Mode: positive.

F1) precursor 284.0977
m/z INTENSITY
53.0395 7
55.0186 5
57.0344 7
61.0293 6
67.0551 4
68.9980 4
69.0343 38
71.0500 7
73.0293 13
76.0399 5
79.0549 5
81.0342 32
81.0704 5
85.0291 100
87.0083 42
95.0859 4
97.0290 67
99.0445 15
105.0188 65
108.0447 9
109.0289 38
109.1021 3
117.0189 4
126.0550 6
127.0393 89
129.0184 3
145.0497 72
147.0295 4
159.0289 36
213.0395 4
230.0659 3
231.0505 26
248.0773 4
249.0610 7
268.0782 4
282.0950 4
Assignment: C9H18NO9+; most likely C9H14O9 as [M+NH4]+. No structure assigned. CE 27.5.
Peak formulas, by exact mass: 249.0610 C9H13O8+ (H2O + NH3 lost) | 231.0505 C9H11O7+ (2 H2O + NH3 lost) | 159.0289 C6H7O5+ | 147.0295 C5H7O5+ | 145.0497 C6H9O4+ | 127.0393 C6H7O3+ | 117.0189 C4H5O4+ | 109.0289 C6H5O2+ | 105.0188 C3H5O4+ | 99.0445 C5H7O2+ | 97.0290 C5H5O2+ | 95.0859 C7H11+ | 87.0083 C3H3O3+ | 85.0291 C4H5O2+ | 81.0704 C6H9+ | 81.0342 C5H5O+ | 79.0549 C6H7+ | 73.0293 C3H5O2+ | 71.0500 C4H7O+ | 69.0343 C4H5O+ | 67.0551 C5H7+ | 61.0293 C2H5O2+ | 57.0344 C3H5O+ | 55.0186 C3H3O+ | 53.0395 C4H5+
Structure candidates for C9H14O9 [M+NH4]+, most likely first: O=C(O)CC(=O)OCC1OC(O)C(O)C(O)C1O (38%) | not listed (62%)

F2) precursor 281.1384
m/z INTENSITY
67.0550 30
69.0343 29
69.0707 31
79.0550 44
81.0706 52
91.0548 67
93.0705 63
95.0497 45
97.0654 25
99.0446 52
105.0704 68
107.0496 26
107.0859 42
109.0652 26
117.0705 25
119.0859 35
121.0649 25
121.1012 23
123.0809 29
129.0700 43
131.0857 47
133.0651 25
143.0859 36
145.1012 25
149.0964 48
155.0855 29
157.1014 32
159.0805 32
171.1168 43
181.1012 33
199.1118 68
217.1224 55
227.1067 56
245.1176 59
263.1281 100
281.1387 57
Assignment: C15H21O5+; most likely C15H20O5 as [M+H]+. No structure assigned. CE 27.5.
Peak formulas, by exact mass: 281.1387 precursor | 263.1281 C15H19O4+ (H2O lost) | 245.1176 C15H17O3+ (2 H2O lost) | 227.1067 C15H15O2+ (3 H2O lost) | 217.1224 C14H17O2+ (CH2O2 + H2O lost) | 199.1118 C14H15O+ (CH6O4 lost) | 181.1012 C14H13+ | 171.1168 C13H15+ | 159.0805 C11H11O+ | 157.1014 C12H13+ | 155.0855 C12H11+ | 149.0964 C10H13O+ | 145.1012 C11H13+ | 143.0859 C11H11+ | 133.0651 C9H9O+ | 131.0857 C10H11+ | 129.0700 C10H9+ | 123.0809 C8H11O+ | 121.1012 C9H13+ | 121.0649 C8H9O+ | 119.0859 C9H11+ | 117.0705 C9H9+ | 109.0652 C7H9O+ | 107.0859 C8H11+ | 107.0496 C7H7O+ | 105.0704 C8H9+ | 99.0446 C5H7O2+ | 97.0654 C6H9O+ | 95.0497 C6H7O+ | 93.0705 C7H9+ | 91.0548 C7H7+ | 81.0706 C6H9+ | 79.0550 C6H7+ | 69.0707 C5H9+ | 69.0343 C4H5O+ | 67.0550 C5H7+

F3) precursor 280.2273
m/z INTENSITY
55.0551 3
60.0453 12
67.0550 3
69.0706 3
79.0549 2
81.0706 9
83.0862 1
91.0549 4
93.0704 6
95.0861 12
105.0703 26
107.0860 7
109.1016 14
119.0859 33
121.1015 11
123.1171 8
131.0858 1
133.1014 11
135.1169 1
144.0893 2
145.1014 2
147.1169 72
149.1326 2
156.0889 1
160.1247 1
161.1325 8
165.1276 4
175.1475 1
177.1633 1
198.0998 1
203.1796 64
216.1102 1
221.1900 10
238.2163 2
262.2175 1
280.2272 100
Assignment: C17H30NO2+; most likely C17H29NO2 as [M+H]+. No structure assigned. CE 27.5.
Peak formulas, by exact mass: 280.2272 precursor | 221.1900 C15H25O+ (C2H5NO lost) | 203.1796 C15H23+ (C2H7NO2 lost) | 165.1276 C11H17O+ | 161.1325 C12H17+ | 147.1169 C11H15+ | 133.1014 C10H13+ | 123.1171 C9H15+ | 121.1015 C9H13+ | 119.0859 C9H11+ | 109.1016 C8H13+ | 107.0860 C8H11+ | 105.0703 C8H9+ | 95.0861 C7H11+ | 93.0704 C7H9+ | 91.0549 C7H7+ | 81.0706 C6H9+ | 69.0706 C5H9+ | 67.0550 C5H7+ | 60.0453 C2H6NO+ | 55.0551 C4H7+

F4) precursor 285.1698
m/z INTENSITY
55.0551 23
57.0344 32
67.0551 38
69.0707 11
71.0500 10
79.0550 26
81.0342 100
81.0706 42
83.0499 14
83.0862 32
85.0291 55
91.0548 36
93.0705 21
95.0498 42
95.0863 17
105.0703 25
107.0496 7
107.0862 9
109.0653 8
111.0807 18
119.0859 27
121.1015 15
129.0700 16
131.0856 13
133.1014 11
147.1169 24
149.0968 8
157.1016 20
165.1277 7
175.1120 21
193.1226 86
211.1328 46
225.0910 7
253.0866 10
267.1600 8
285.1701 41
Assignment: C15H25O5+; most likely C15H24O5 as [M+H]+. No structure assigned. Class: Fatty Acyls. CE 27.5.
Peak formulas, by exact mass: 285.1701 precursor | 267.1600 C15H23O4+ (H2O lost) | 211.1328 C12H19O3+ (C3H6O2 lost) | 193.1226 C12H17O2+ (C3H8O3 lost) | 175.1120 C12H15O+ | 165.1277 C11H17O+ | 157.1016 C12H13+ | 149.0968 C10H13O+ | 147.1169 C11H15+ | 133.1014 C10H13+ | 131.0856 C10H11+ | 129.0700 C10H9+ | 121.1015 C9H13+ | 119.0859 C9H11+ | 111.0807 C7H11O+ | 109.0653 C7H9O+ | 107.0862 C8H11+ | 107.0496 C7H7O+ | 105.0703 C8H9+ | 95.0863 C7H11+ | 95.0498 C6H7O+ | 93.0705 C7H9+ | 91.0548 C7H7+ | 85.0291 C4H5O2+ | 83.0862 C6H11+ | 83.0499 C5H7O+ | 81.0706 C6H9+ | 81.0342 C5H5O+ | 79.0550 C6H7+ | 71.0500 C4H7O+ | 69.0707 C5H9+ | 67.0551 C5H7+ | 57.0344 C3H5O+ | 55.0551 C4H7+
Structure candidates for C15H24O5 [M+H]+, most likely first: O=C(CCCCCCCc1ccco1)OCC(O)CO (in silico) (11%) | CCC=CCC1C(=O)CCC1CC(=O)OCC(O)CO (10%) | not listed (79%)

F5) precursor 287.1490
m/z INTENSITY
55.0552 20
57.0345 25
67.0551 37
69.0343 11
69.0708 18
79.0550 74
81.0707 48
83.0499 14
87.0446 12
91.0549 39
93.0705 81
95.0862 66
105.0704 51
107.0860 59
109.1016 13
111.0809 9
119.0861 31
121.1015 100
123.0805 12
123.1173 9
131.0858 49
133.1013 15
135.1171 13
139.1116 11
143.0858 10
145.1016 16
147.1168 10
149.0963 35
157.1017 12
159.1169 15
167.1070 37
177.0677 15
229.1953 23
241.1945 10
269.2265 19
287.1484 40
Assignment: C14H23O6+; most likely C14H22O6 as [M+H]+. No structure assigned. CE 27.5.
Peak formulas, by exact mass: 287.1484 precursor | 167.1070 C10H15O2+ | 159.1169 C12H15+ | 157.1017 C12H13+ | 149.0963 C10H13O+ | 147.1168 C11H15+ | 145.1016 C11H13+ | 143.0858 C11H11+ | 139.1116 C9H15O+ | 135.1171 C10H15+ | 133.1013 C10H13+ | 131.0858 C10H11+ | 123.1173 C9H15+ | 123.0805 C8H11O+ | 121.1015 C9H13+ | 119.0861 C9H11+ | 111.0809 C7H11O+ | 109.1016 C8H13+ | 107.0860 C8H11+ | 105.0704 C8H9+ | 95.0862 C7H11+ | 93.0705 C7H9+ | 91.0549 C7H7+ | 87.0446 C4H7O2+ | 83.0499 C5H7O+ | 81.0707 C6H9+ | 79.0550 C6H7+ | 69.0708 C5H9+ | 69.0343 C4H5O+ | 67.0551 C5H7+ | 57.0345 C3H5O+ | 55.0552 C4H7+

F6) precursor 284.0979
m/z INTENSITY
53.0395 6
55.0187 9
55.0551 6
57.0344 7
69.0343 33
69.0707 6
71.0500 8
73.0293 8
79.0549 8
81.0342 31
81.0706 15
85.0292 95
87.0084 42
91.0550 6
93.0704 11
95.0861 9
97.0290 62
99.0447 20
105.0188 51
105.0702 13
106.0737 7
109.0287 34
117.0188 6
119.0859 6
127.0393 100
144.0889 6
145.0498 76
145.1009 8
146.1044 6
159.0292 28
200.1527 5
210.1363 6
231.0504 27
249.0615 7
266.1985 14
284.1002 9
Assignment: C9H18NO9+; most likely C9H14O9 as [M+NH4]+. No structure assigned. CE 27.5.
Peak formulas, by exact mass: 284.1002 precursor | 249.0615 C9H13O8+ (H2O + NH3 lost) | 231.0504 C9H11O7+ (2 H2O + NH3 lost) | 159.0292 C6H7O5+ | 145.0498 C6H9O4+ | 127.0393 C6H7O3+ | 117.0188 C4H5O4+ | 109.0287 C6H5O2+ | 105.0702 C8H9+ | 105.0188 C3H5O4+ | 99.0447 C5H7O2+ | 97.0290 C5H5O2+ | 95.0861 C7H11+ | 93.0704 C7H9+ | 91.0550 C7H7+ | 87.0084 C3H3O3+ | 85.0292 C4H5O2+ | 81.0706 C6H9+ | 81.0342 C5H5O+ | 79.0549 C6H7+ | 73.0293 C3H5O2+ | 71.0500 C4H7O+ | 69.0707 C5H9+ | 69.0343 C4H5O+ | 57.0344 C3H5O+ | 55.0551 C4H7+ | 55.0187 C3H3O+ | 53.0395 C4H5+
Structure candidates for C9H14O9 [M+NH4]+, most likely first: O=C(O)CC(=O)OCC1OC(O)C(O)C(O)C1O (38%) | not listed (62%)

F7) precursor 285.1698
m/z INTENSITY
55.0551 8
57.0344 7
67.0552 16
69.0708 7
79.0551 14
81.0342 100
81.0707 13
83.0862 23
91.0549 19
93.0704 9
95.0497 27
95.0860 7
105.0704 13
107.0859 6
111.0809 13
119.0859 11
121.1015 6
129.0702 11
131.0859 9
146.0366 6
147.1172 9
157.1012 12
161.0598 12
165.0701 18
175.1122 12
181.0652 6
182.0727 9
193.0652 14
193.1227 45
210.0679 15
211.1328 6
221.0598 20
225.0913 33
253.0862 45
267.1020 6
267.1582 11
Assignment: Ion formula C15H25O5+; adduct and structure open. CE 27.5.
Peak formulas, by exact mass: 211.1328 C12H19O3+ (C3H6O2 lost) | 193.1227 C12H17O2+ (C3H8O3 lost) | 175.1122 C12H15O+ | 157.1012 C12H13+ | 147.1172 C11H15+ | 131.0859 C10H11+ | 129.0702 C10H9+ | 121.1015 C9H13+ | 119.0859 C9H11+ | 111.0809 C7H11O+ | 107.0859 C8H11+ | 105.0704 C8H9+ | 95.0860 C7H11+ | 95.0497 C6H7O+ | 93.0704 C7H9+ | 91.0549 C7H7+ | 83.0862 C6H11+ | 81.0707 C6H9+ | 81.0342 C5H5O+ | 79.0551 C6H7+ | 69.0708 C5H9+ | 67.0552 C5H7+ | 57.0344 C3H5O+ | 55.0551 C4H7+
Structure candidates for C15H24O5 [M+H]+, most likely first: O=C(CCCCCCCc1ccco1)OCC(O)CO (in silico) (11%) | CCC=CCC1C(=O)CCC1CC(=O)OCC(O)CO (10%) | not listed (79%)

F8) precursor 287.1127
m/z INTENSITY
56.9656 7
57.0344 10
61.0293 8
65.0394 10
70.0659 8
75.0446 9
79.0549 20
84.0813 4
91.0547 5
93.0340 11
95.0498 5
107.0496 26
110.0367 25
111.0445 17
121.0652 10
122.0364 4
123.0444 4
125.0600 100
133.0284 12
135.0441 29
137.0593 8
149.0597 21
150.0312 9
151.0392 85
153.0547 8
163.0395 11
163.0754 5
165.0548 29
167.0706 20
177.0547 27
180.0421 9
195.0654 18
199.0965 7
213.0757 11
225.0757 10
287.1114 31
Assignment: C13H19O7+; most likely C13H18O7 as [M+H]+. No structure assigned. CE 27.5.
Peak formulas, by exact mass: 287.1114 precursor | 225.0757 C11H13O5+ (C2H6O2 lost) | 213.0757 C10H13O5+ (C3H6O2 lost) | 199.0965 C10H15O4+ (C3H4O3 lost) | 195.0654 C10H11O4+ (C3H8O3 lost) | 177.0547 C10H9O3+ | 167.0706 C9H11O3+ | 165.0548 C9H9O3+ | 163.0754 C10H11O2+ | 153.0547 C8H9O3+ | 151.0392 C8H7O3+ | 149.0597 C9H9O2+ | 137.0593 C8H9O2+ | 135.0441 C8H7O2+ | 133.0284 C8H5O2+ | 125.0600 C7H9O2+ | 123.0444 C7H7O2+ | 121.0652 C8H9O+ | 111.0445 C6H7O2+ | 110.0367 C6H6O2+• | 107.0496 C7H7O+ | 95.0498 C6H7O+ | 93.0340 C6H5O+ | 91.0547 C7H7+ | 79.0549 C6H7+ | 75.0446 C3H7O2+ | 65.0394 C5H5+ | 61.0293 C2H5O2+ | 57.0344 C3H5O+

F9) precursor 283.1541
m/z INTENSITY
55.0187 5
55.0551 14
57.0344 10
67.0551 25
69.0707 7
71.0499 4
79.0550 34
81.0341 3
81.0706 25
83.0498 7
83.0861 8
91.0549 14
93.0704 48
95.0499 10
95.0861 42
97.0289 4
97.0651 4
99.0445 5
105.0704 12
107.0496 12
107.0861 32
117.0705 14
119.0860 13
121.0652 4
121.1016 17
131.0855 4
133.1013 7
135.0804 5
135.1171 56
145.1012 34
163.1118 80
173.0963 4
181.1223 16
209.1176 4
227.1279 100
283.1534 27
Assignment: C15H23O5+; most likely C15H22O5 as [M+H]+. No structure assigned. CE 27.5.
Peak formulas, by exact mass: 283.1534 precursor | 227.1279 C12H19O4+ (C3H4O lost) | 209.1176 C12H17O3+ (C3H6O2 lost) | 181.1223 C11H17O2+ | 163.1118 C11H15O+ | 145.1012 C11H13+ | 135.1171 C10H15+ | 135.0804 C9H11O+ | 133.1013 C10H13+ | 131.0855 C10H11+ | 121.1016 C9H13+ | 121.0652 C8H9O+ | 119.0860 C9H11+ | 117.0705 C9H9+ | 107.0861 C8H11+ | 107.0496 C7H7O+ | 105.0704 C8H9+ | 99.0445 C5H7O2+ | 97.0651 C6H9O+ | 95.0861 C7H11+ | 95.0499 C6H7O+ | 93.0704 C7H9+ | 91.0549 C7H7+ | 83.0861 C6H11+ | 83.0498 C5H7O+ | 81.0706 C6H9+ | 79.0550 C6H7+ | 69.0707 C5H9+ | 67.0551 C5H7+ | 57.0344 C3H5O+ | 55.0551 C4H7+ | 55.0187 C3H3O+

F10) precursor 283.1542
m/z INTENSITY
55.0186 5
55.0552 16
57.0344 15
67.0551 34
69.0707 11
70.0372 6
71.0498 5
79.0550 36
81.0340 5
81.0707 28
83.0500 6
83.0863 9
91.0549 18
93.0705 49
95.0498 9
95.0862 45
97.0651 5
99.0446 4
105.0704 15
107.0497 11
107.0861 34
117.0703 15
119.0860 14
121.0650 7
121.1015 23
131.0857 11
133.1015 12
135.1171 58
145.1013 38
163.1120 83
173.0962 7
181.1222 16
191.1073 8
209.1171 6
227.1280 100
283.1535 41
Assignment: C15H23O5+; most likely C15H22O5 as [M+H]+. No structure assigned. CE 27.5.
Peak formulas, by exact mass: 283.1535 precursor | 227.1280 C12H19O4+ (C3H4O lost) | 209.1171 C12H17O3+ (C3H6O2 lost) | 191.1073 C12H15O2+ (C3H8O3 lost) | 181.1222 C11H17O2+ | 173.0962 C12H13O+ | 163.1120 C11H15O+ | 145.1013 C11H13+ | 135.1171 C10H15+ | 133.1015 C10H13+ | 131.0857 C10H11+ | 121.1015 C9H13+ | 121.0650 C8H9O+ | 119.0860 C9H11+ | 117.0703 C9H9+ | 107.0861 C8H11+ | 107.0497 C7H7O+ | 105.0704 C8H9+ | 99.0446 C5H7O2+ | 97.0651 C6H9O+ | 95.0862 C7H11+ | 95.0498 C6H7O+ | 93.0705 C7H9+ | 91.0549 C7H7+ | 83.0863 C6H11+ | 83.0500 C5H7O+ | 81.0707 C6H9+ | 81.0340 C5H5O+ | 79.0550 C6H7+ | 71.0498 C4H7O+ | 69.0707 C5H9+ | 67.0551 C5H7+ | 57.0344 C3H5O+ | 55.0552 C4H7+ | 55.0186 C3H3O+

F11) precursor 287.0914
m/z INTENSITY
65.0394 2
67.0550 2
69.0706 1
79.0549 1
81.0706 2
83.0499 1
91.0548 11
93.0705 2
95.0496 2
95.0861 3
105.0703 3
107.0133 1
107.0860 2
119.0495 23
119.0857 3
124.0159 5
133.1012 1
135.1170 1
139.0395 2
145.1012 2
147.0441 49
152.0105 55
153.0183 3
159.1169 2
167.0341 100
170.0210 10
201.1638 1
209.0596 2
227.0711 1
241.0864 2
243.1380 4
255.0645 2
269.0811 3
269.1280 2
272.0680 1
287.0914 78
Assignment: C16H15O5+; most likely C16H14O5 as [M+H]+. No structure assigned. Class: Flavonoids. CE 27.5.
Peak formulas, by exact mass: 287.0914 precursor | 170.0210 C7H6O5+• | 167.0341 C8H7O4+ | 152.0105 C7H4O4+• | 147.0441 C9H7O2+ | 119.0495 C8H7O+ | 91.0548 C7H7+

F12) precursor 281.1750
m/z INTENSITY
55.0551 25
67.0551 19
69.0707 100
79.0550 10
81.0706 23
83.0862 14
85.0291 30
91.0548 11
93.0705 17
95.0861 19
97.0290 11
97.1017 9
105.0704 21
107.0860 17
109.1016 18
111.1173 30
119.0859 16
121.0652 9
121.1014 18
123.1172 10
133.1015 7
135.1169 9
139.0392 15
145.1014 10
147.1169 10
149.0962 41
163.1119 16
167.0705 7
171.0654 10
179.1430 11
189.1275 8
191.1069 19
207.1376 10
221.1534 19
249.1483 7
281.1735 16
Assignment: Ion formula C16H25O4+; adduct and structure open. CE 27.5.
Peak formulas, by exact mass: 281.1735 precursor | 249.1483 C15H21O3+ (CH4O lost) | 221.1534 C14H21O2+ (C2H4O2 lost) | 207.1376 C13H19O2+ (C3H6O2 lost) | 191.1069 C12H15O2+ (C4H10O2 lost) | 189.1275 C13H17O+ (C3H8O3 lost) | 179.1430 C12H19O+ | 171.0654 C8H11O4+ | 167.0705 C9H11O3+ | 163.1119 C11H15O+ | 149.0962 C10H13O+ | 147.1169 C11H15+ | 145.1014 C11H13+ | 139.0392 C7H7O3+ | 135.1169 C10H15+ | 133.1015 C10H13+ | 123.1172 C9H15+ | 121.1014 C9H13+ | 121.0652 C8H9O+ | 119.0859 C9H11+ | 111.1173 C8H15+ | 109.1016 C8H13+ | 107.0860 C8H11+ | 105.0704 C8H9+ | 97.1017 C7H13+ | 97.0290 C5H5O2+ | 95.0861 C7H11+ | 93.0705 C7H9+ | 91.0548 C7H7+ | 85.0291 C4H5O2+ | 83.0862 C6H11+ | 81.0706 C6H9+ | 79.0550 C6H7+ | 69.0707 C5H9+ | 67.0551 C5H7+ | 55.0551 C4H7+

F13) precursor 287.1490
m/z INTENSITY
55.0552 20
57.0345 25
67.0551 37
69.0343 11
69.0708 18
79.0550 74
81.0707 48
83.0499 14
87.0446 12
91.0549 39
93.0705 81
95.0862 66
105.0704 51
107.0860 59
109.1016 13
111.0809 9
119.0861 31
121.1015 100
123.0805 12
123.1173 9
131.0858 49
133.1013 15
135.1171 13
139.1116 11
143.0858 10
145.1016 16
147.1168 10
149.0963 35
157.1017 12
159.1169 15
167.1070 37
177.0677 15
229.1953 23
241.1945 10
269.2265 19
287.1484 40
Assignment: C14H23O6+; most likely C14H22O6 as [M+H]+. No structure assigned. CE 27.5.
Peak formulas, by exact mass: 287.1484 precursor | 167.1070 C10H15O2+ | 159.1169 C12H15+ | 157.1017 C12H13+ | 149.0963 C10H13O+ | 147.1168 C11H15+ | 145.1016 C11H13+ | 143.0858 C11H11+ | 139.1116 C9H15O+ | 135.1171 C10H15+ | 133.1013 C10H13+ | 131.0858 C10H11+ | 123.1173 C9H15+ | 123.0805 C8H11O+ | 121.1015 C9H13+ | 119.0861 C9H11+ | 111.0809 C7H11O+ | 109.1016 C8H13+ | 107.0860 C8H11+ | 105.0704 C8H9+ | 95.0862 C7H11+ | 93.0705 C7H9+ | 91.0549 C7H7+ | 87.0446 C4H7O2+ | 83.0499 C5H7O+ | 81.0707 C6H9+ | 79.0550 C6H7+ | 69.0708 C5H9+ | 69.0343 C4H5O+ | 67.0551 C5H7+ | 57.0345 C3H5O+ | 55.0552 C4H7+

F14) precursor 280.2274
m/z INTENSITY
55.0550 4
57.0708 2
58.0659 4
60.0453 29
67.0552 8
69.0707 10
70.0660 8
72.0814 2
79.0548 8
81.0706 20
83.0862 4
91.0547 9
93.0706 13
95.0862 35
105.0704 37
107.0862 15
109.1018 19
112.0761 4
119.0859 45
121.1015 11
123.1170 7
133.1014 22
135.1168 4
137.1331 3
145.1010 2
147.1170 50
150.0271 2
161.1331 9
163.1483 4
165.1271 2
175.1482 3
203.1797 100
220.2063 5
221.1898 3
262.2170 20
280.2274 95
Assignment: C17H30NO2+; most likely C17H29NO2 as [M+H]+. No structure assigned. CE 27.5.
Peak formulas, by exact mass: 280.2274 precursor | 262.2170 C17H28NO+ (H2O lost) | 220.2063 C15H26N+ (C2H4O2 lost) | 203.1797 C15H23+ (C2H7NO2 lost) | 163.1483 C12H19+ | 161.1331 C12H17+ | 147.1170 C11H15+ | 135.1168 C10H15+ | 133.1014 C10H13+ | 123.1170 C9H15+ | 121.1015 C9H13+ | 119.0859 C9H11+ | 109.1018 C8H13+ | 107.0862 C8H11+ | 105.0704 C8H9+ | 95.0862 C7H11+ | 93.0706 C7H9+ | 91.0547 C7H7+ | 81.0706 C6H9+ | 79.0548 C6H7+ | 70.0660 C4H8N+ | 69.0707 C5H9+ | 67.0552 C5H7+ | 60.0453 C2H6NO+ | 55.0550 C4H7+

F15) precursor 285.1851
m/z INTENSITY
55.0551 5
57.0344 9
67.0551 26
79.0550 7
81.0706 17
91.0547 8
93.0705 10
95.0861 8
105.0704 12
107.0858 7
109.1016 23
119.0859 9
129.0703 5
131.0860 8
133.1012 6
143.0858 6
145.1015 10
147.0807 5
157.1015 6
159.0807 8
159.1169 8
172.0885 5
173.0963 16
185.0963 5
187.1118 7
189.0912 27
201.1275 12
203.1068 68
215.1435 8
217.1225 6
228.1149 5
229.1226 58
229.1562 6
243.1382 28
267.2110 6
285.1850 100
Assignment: Ion formula C19H25O2+; adduct and structure open. CE 27.5.
Peak formulas, by exact mass: 285.1850 precursor | 243.1382 C16H19O2+ (C3H6 lost) | 229.1226 C15H17O2+ (C4H8 lost) | 217.1225 C14H17O2+ (C5H8 lost) | 215.1435 C15H19O+ (C4H6O lost) | 203.1068 C13H15O2+ (C6H10 lost) | 201.1275 C14H17O+ (C5H8O lost) | 189.0912 C12H13O2+ (C7H12 lost) | 187.1118 C13H15O+ (C6H10O lost) | 185.0963 C13H13O+ | 173.0963 C12H13O+ | 159.1169 C12H15+ | 159.0807 C11H11O+ | 157.1015 C12H13+ | 147.0807 C10H11O+ | 145.1015 C11H13+ | 143.0858 C11H11+ | 133.1012 C10H13+ | 131.0860 C10H11+ | 129.0703 C10H9+ | 119.0859 C9H11+ | 109.1016 C8H13+ | 107.0858 C8H11+ | 105.0704 C8H9+ | 95.0861 C7H11+ | 93.0705 C7H9+ | 91.0547 C7H7+ | 81.0706 C6H9+ | 79.0550 C6H7+ | 67.0551 C5H7+ | 57.0344 C3H5O+ | 55.0551 C4H7+

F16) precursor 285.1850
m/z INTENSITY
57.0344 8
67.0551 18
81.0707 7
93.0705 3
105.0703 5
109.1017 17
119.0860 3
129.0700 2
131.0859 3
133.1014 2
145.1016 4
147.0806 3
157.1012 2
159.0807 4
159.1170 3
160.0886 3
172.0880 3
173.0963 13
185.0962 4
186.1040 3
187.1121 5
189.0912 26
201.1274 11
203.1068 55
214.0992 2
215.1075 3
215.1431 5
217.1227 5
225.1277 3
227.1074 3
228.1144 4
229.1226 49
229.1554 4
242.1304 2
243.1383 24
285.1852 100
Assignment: Ion formula C19H25O2+; adduct and structure open. CE 27.5.
Peak formulas, by exact mass: 285.1852 precursor | 243.1383 C16H19O2+ (C3H6 lost) | 229.1226 C15H17O2+ (C4H8 lost) | 227.1074 C15H15O2+ (C4H10 lost) | 225.1277 C16H17O+ (C3H8O lost) | 217.1227 C14H17O2+ (C5H8 lost) | 215.1431 C15H19O+ (C4H6O lost) | 215.1075 C14H15O2+ (C5H10 lost) | 203.1068 C13H15O2+ (C6H10 lost) | 201.1274 C14H17O+ (C5H8O lost) | 189.0912 C12H13O2+ (C7H12 lost) | 187.1121 C13H15O+ (C6H10O lost) | 185.0962 C13H13O+ | 173.0963 C12H13O+ | 159.1170 C12H15+ | 159.0807 C11H11O+ | 157.1012 C12H13+ | 147.0806 C10H11O+ | 145.1016 C11H13+ | 133.1014 C10H13+ | 131.0859 C10H11+ | 129.0700 C10H9+ | 119.0860 C9H11+ | 109.1017 C8H13+ | 105.0703 C8H9+ | 93.0705 C7H9+ | 81.0707 C6H9+ | 67.0551 C5H7+ | 57.0344 C3H5O+

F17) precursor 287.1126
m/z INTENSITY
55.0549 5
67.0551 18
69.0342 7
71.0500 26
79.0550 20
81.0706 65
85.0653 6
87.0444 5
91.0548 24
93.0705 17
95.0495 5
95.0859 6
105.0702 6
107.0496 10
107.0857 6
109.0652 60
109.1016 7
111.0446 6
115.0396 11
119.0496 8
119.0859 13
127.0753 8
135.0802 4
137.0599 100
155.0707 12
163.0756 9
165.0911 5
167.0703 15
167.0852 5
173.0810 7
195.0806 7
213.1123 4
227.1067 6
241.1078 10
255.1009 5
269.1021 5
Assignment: C13H19O7+; most likely C13H18O7 as [M+H]+. No structure assigned. CE 27.5.
Peak formulas, by exact mass: 269.1021 C13H17O6+ (H2O lost) | 241.1078 C12H17O5+ (CH2O2 lost) | 213.1123 C11H17O4+ (C2H2O3 lost) | 173.0810 C8H13O4+ | 167.0703 C9H11O3+ | 165.0911 C10H13O2+ | 163.0756 C10H11O2+ | 155.0707 C8H11O3+ | 137.0599 C8H9O2+ | 127.0753 C7H11O2+ | 119.0859 C9H11+ | 119.0496 C8H7O+ | 115.0396 C5H7O3+ | 111.0446 C6H7O2+ | 109.1016 C8H13+ | 109.0652 C7H9O+ | 107.0857 C8H11+ | 107.0496 C7H7O+ | 105.0702 C8H9+ | 95.0859 C7H11+ | 95.0495 C6H7O+ | 93.0705 C7H9+ | 91.0548 C7H7+ | 87.0444 C4H7O2+ | 85.0653 C5H9O+ | 81.0706 C6H9+ | 79.0550 C6H7+ | 71.0500 C4H7O+ | 69.0342 C4H5O+ | 67.0551 C5H7+ | 55.0549 C4H7+
Structure candidates for C13H18O7 [M+H]+, most likely first: Musacin B1, CC=CC(O)C(O)C=CC(=O)OCC1COC(=O)C1O (44%) | not listed (56%)

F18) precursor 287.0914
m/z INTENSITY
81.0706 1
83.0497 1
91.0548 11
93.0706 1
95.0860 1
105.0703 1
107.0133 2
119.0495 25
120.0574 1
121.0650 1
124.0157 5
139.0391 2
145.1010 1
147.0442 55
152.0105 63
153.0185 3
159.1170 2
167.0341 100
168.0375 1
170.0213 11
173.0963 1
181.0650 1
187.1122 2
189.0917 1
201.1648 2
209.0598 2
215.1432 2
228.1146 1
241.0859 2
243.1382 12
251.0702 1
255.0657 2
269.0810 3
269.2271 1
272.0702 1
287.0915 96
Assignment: C16H15O5+; most likely C16H14O5 as [M+H]+. No structure assigned. Class: Flavonoids. CE 27.5.
Peak formulas, by exact mass: 287.0915 precursor | 170.0213 C7H6O5+• | 167.0341 C8H7O4+ | 152.0105 C7H4O4+• | 147.0442 C9H7O2+ | 119.0495 C8H7O+ | 91.0548 C7H7+

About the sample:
Source given for the study: Helianthus annuus
Instrument: Q Exactive
Data set: Reference metabolome of Helianthus annuus, several tissues, redundant spectra removed
